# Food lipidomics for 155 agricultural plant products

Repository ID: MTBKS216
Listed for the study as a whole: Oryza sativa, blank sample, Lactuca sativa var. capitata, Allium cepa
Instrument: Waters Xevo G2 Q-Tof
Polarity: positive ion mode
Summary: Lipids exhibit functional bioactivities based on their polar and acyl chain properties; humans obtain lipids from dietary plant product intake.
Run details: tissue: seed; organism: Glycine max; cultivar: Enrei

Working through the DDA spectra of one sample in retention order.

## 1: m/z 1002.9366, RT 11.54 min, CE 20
[135.1189 = 2; 165.1911 = 2; 265.2548 = 7; 374.7899 = 1; 603.5344 = 73 [C39H71O4+]; 604.5047 = 10 [C38H68O5+•]; 604.5450 = 24 [C39H72O4+•]; 605.5314 = 5; 605.5610 = 2; 605.8219 = 2; 703.5711 = 1; 703.6537 = 100; 704.6459 = 27; 704.6779 = 26; 705.6680 = 13; 967.9149 = 1; 977.9672 = 4; 1002.9250 = 33]
Result: Lipid: TG 61:2 (C64H120O6, [M+NH4]+).

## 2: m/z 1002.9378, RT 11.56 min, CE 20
[265.2537 = 5 [C18H33O+]; 339.2961 = 2; 603.5305 = 56; 604.5317 = 22; 605.5428 = 5; 617.4843 = 2; 622.0225 = 4; 674.6295 = 2; 703.4702 = 2; 703.5747 = 1; 703.6581 = 100 [C46H87O4+]; 704.6592 = 48; 705.6400 = 9 [C45H85O5+]; 705.6783 = 10 [C46H89O4+]; 706.4662 = 2; 985.8950 = 2; 1000.1387 = 1; 1002.9414 = 19 [C64H124NO6+ precursor]]
Result: Ion formula C64H124NO6+; adduct and structure open. Estimated probability 1.00.

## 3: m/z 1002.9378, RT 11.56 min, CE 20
[123.1196 = 1; 265.2468 = 7; 339.2883 = 2; 499.2936 = 1; 577.6673 = 1; 603.5361 = 76 [C39H71O4+]; 604.4596 = 4; 604.5367 = 28; 605.5270 = 3; 605.5540 = 2; 702.8727 = 1; 703.5711 = 3; 703.6577 = 100 [C46H87O4+]; 704.6168 = 12 [C44H82NO5+]; 704.6692 = 57; 705.6538 = 8; 705.6926 = 2; 1002.9365 = 30 [C64H124NO6+ precursor]]
Result: triacylglycerol; TG 61:2; C64H120O6; [M+NH4]+.

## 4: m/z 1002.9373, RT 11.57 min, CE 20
[265.2404 = 3; 265.2537 = 2; 603.5334 = 85 [C39H71O4+]; 603.6174 = 1; 604.5331 = 35 [C38H70NO4+]; 605.5155 = 2; 605.5434 = 6; 701.6506 = 4; 703.2905 = 3; 703.6176 = 25; 703.6584 = 100 [C46H87O4+]; 704.6601 = 57; 704.6939 = 17 [C46H90NO3+]; 705.6584 = 7; 705.6915 = 3; 706.6471 = 2; 706.7645 = 2; 1002.9400 = 46 [C64H124NO6+ precursor]]
Result: Ion formula C64H124NO6+; adduct and structure open. Estimated probability 1.00.

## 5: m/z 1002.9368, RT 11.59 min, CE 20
[109.0970 = 2; 135.1194 = 2; 265.2437 = 7; 339.2785 = 4; 603.5332 = 85 [C39H71O4+]; 604.5367 = 33; 605.5595 = 5; 606.5344 = 4; 700.0983 = 2; 701.6564 = 4; 702.6723 = 3; 703.5178 = 3; 703.6564 = 100 [C46H87O4+]; 704.5862 = 3; 704.6595 = 65 [C45H86NO4+]; 705.4392 = 2; 705.6566 = 13; 1002.9361 = 29 [C64H124NO6+ precursor]]
Result: Ion formula C64H124NO6+; adduct and structure open. Estimated probability 1.00.

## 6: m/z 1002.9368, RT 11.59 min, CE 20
[109.1070 = 3; 135.1217 = 2; 265.2500 = 3; 603.5313 = 70 [C39H71O4+]; 604.5368 = 31; 605.5405 = 5; 701.6086 = 2; 702.6317 = 2; 703.5836 = 2; 703.6564 = 100 [C46H87O4+]; 704.6605 = 54; 705.6305 = 3; 705.6577 = 7; 705.6962 = 5; 706.6856 = 2; 707.6880 = 5 [C46H91O4+]; 986.8961 = 3; 1002.9359 = 24 [C64H124NO6+ precursor]]
Result: [M+NH4]+ of TG 61:2, C64H120O6 (rule-based lipid annotation). Only the total of carbons and double bonds is known.

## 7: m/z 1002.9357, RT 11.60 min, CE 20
[265.2486 = 5; 339.2847 = 2; 439.4102 = 2; 603.5341 = 87 [C39H71O4+]; 604.5397 = 35; 631.5612 = 2; 645.5771 = 2; 659.5895 = 2; 701.6150 = 3; 701.6472 = 4 [C46H85O4+]; 702.6178 = 3; 703.6596 = 100 [C46H87O4+]; 704.6458 = 33; 704.6723 = 29; 705.6254 = 2; 705.6773 = 13; 729.6617 = 3; 1002.9437 = 36 [C64H124NO6+ precursor]]
Result: Level 3: TG 61:2 | C64H120O6 | [M+NH4]+.

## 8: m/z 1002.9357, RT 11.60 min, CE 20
[109.0992 = 4; 135.1168 = 3; 169.1699 = 3; 265.2549 = 5; 339.2895 = 3; 603.5315 = 83 [C39H71O4+]; 604.5430 = 41 [C39H72O4+•]; 604.7139 = 3; 605.5353 = 2; 701.6462 = 6 [C46H85O4+]; 702.6555 = 3; 703.5361 = 6; 703.5681 = 3; 703.6562 = 100 [C46H87O4+]; 704.6584 = 56 [C45H86NO4+]; 705.6631 = 20; 706.7027 = 3; 1002.9332 = 48 [C64H124NO6+ precursor]]
Result: Ion formula C64H124NO6+; adduct and structure open. Estimated probability 1.00.

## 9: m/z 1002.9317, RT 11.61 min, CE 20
[245.2150 = 3; 265.2542 = 5 [C18H33O+]; 578.2505 = 4; 603.5291 = 61; 603.5608 = 20 [C39H73NO3+•]; 604.5255 = 20; 604.5661 = 4; 605.5341 = 4; 605.5532 = 3; 701.6218 = 3; 701.6505 = 3; 702.6247 = 6; 703.5647 = 6; 703.6514 = 100 [C45H85NO4+•]; 704.6556 = 66 [C45H86NO4+]; 705.6682 = 19; 707.6956 = 2; 1002.9420 = 35 [C64H124NO6+ precursor]]
Result: Ion formula C64H124NO6+; adduct and structure open. Estimated probability 1.00.

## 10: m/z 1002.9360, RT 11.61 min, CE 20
[135.1149 = 3; 263.2256 = 9; 265.2503 = 3; 575.4995 = 2; 603.5307 = 65; 604.5159 = 9; 604.5444 = 20 [C39H72O4+•]; 605.5379 = 4; 690.6287 = 9; 701.6282 = 3; 703.6608 = 100 [C46H87O4+]; 704.6537 = 51 [C45H86NO4+]; 705.6404 = 3; 705.6721 = 9 [C46H89O4+]; 705.6997 = 4; 719.6906 = 2; 730.6926 = 3; 1002.9454 = 23 [C64H124NO6+ precursor]]
Result: Ion formula C64H124NO6+; adduct and structure open. Estimated probability 0.99.

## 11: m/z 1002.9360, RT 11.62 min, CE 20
[109.1014 = 3; 265.2508 = 4; 365.3685 = 3; 603.5344 = 91 [C39H71O4+]; 604.5389 = 30; 605.5222 = 3; 605.5469 = 4; 701.6377 = 13; 702.6058 = 3; 702.6469 = 4; 703.5931 = 3; 703.6586 = 100 [C46H87O4+]; 703.8435 = 5; 704.6604 = 64; 705.6739 = 14 [C46H89O4+]; 729.6763 = 3; 985.9338 = 3; 1002.9384 = 50 [C64H124NO6+ precursor]]
Result: Lipid: TG 61:2 (C64H120O6, [M+NH4]+). Only the total of carbons and double bonds is known.

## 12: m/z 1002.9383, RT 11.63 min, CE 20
[263.2331 = 3; 265.2513 = 5 [C18H33O+]; 267.2586 = 3; 603.5313 = 61 [C39H71O4+]; 603.5671 = 10; 604.5334 = 48 [C38H70NO4+]; 605.5506 = 4; 673.5967 = 5; 696.5121 = 4; 701.6291 = 18 [C45H83NO4+•]; 703.6111 = 15 [C44H81NO5+•]; 703.6630 = 100 [C46H87O4+]; 704.6640 = 42; 705.6132 = 9; 705.6545 = 25; 705.6926 = 11; 706.6641 = 9; 1002.9271 = 33]
Result: Ion formula C64H124NO6+; adduct and structure open. Estimated probability 1.00.

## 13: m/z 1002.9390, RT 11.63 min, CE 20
[147.9496 = 5; 189.1574 = 3; 575.5139 = 9; 603.5158 = 28; 603.5367 = 60 [C39H71O4+]; 604.5270 = 22 [C38H70NO4+]; 605.5450 = 6; 648.6790 = 5; 701.6105 = 4; 701.6407 = 6 [C46H85O4+]; 702.6371 = 6 [C45H84NO4+]; 702.6692 = 3; 703.5499 = 4; 703.5912 = 5; 703.6555 = 100 [C46H87O4+]; 704.6640 = 50; 705.6520 = 34; 706.6702 = 6]
Result: Ion formula C64H124NO6+; adduct and structure open. Class: Glycerolipids. Estimated probability 1.00.

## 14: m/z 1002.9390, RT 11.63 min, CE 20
[109.1025 = 3; 263.2248 = 3; 265.2454 = 3; 439.4092 = 2; 575.4914 = 7; 603.4759 = 2; 603.5300 = 92; 604.5345 = 35; 617.5593 = 2; 701.6395 = 15; 702.6405 = 4; 703.6580 = 100 [C46H87O4+]; 704.6613 = 57; 705.6813 = 15; 706.6716 = 8 [C45H88NO4+]; 729.6473 = 5; 730.6826 = 5; 1002.9390 = 30 [C64H124NO6+ precursor]]
Result: Level 3: TG 61:2 | C64H120O6 | [M+NH4]+.

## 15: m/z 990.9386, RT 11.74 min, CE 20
[111.1165 = 7 [C8H15+]; 577.5260 = 21; 605.5248 = 49; 605.5558 = 87; 606.5343 = 22; 606.5600 = 23; 607.5399 = 7; 689.5624 = 13; 689.6436 = 82 [C45H85O4+]; 690.6489 = 70; 691.6578 = 100 [C45H87O4+]; 692.6614 = 36; 693.6605 = 7; 717.6740 = 12 [C47H89O4+]; 717.7082 = 9 [C48H93O3+]; 718.6848 = 7; 723.6080 = 17; 990.9406 = 50 [C63H124NO6+ precursor]]
Result: Lipid: TG 60:1 (C63H120O6, [M+NH4]+).

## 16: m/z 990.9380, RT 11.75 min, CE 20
[265.2382 = 6; 577.5193 = 31 [C37H69O4+]; 578.5215 = 17; 605.5480 = 100 [C39H73O4+]; 606.5465 = 44 [C38H72NO4+]; 607.5529 = 18; 633.5520 = 6; 689.6433 = 76 [C45H85O4+]; 690.6306 = 40; 690.6660 = 8; 691.5882 = 7; 691.6436 = 47; 691.6775 = 32; 692.6481 = 36; 693.6409 = 12 [C44H85O5+]; 717.6458 = 10; 717.6757 = 8 [C47H89O4+]; 990.9332 = 42 [C63H124NO6+ precursor]]
Result: Ion formula C63H124NO6+; adduct and structure open. Estimated probability 0.99.

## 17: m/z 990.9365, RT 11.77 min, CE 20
[265.2469 = 7; 577.5129 = 28; 578.5214 = 6; 605.5468 = 100 [C39H73O4+]; 606.5558 = 41; 607.5695 = 4; 633.5789 = 5 [C41H77O4+]; 689.4851 = 5; 689.6439 = 66 [C45H85O4+]; 690.6594 = 34; 691.6561 = 68 [C45H87O4+]; 692.6646 = 22; 692.6898 = 7 [C45H90NO3+]; 693.6755 = 5 [C45H89O4+]; 717.6555 = 9; 717.6882 = 8; 718.6733 = 4; 990.9413 = 66 [C63H124NO6+ precursor]]
Result: Lipid: TG 60:1 (C63H120O6, [M+NH4]+).

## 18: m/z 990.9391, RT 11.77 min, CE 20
[265.2541 = 6 [C18H33O+]; 267.2665 = 5 [C18H35O+]; 577.5182 = 28 [C37H69O4+]; 578.5167 = 9 [C36H68NO4+]; 578.5425 = 5; 605.5554 = 100; 606.5504 = 48; 607.5541 = 6; 633.5858 = 5 [C41H77O4+]; 663.6147 = 6; 689.6472 = 90 [C45H85O4+]; 690.6463 = 58; 691.6587 = 100 [C45H87O4+]; 692.6642 = 47; 693.6867 = 7; 717.6751 = 26 [C47H89O4+]; 718.6860 = 6; 990.9449 = 73 [C63H124NO6+ precursor]]
Result: Lipid: TG 60:1 (C63H120O6, [M+NH4]+).

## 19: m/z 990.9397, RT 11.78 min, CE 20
[577.5149 = 27; 605.5220 = 21; 605.5509 = 88 [C39H73O4+]; 606.5550 = 42; 607.5528 = 7; 689.5967 = 7; 689.6417 = 62 [C45H85O4+]; 690.6218 = 8; 690.6545 = 22; 691.6591 = 100 [C45H87O4+]; 692.6155 = 6 [C43H82NO5+]; 692.6642 = 23; 693.6510 = 9; 693.6787 = 8 [C45H89O4+]; 717.6840 = 23; 718.6676 = 6 [C46H88NO4+]; 718.7020 = 6; 990.9441 = 40 [C63H124NO6+ precursor]]
Result: Lipid: TG 60:1 (C63H120O6, [M+NH4]+). Only the total of carbons and double bonds is known.

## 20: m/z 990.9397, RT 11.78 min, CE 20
[265.2602 = 11; 267.2675 = 7 [C18H35O+]; 577.5217 = 31 [C37H69O4+]; 605.5487 = 100 [C39H73O4+]; 606.5618 = 39; 607.5698 = 8 [C39H75O4+]; 689.6255 = 26; 689.6556 = 77; 690.6266 = 29; 690.6644 = 29; 691.6591 = 96 [C45H87O4+]; 692.6250 = 6; 692.6721 = 34; 693.6848 = 15; 717.6767 = 34 [C47H89O4+]; 718.6948 = 12; 719.6541 = 9 [C46H87O5+]; 990.9365 = 47 [C63H124NO6+ precursor]]
Result: [M+NH4]+ of TG 60:1, C63H120O6 (rule-based lipid annotation).
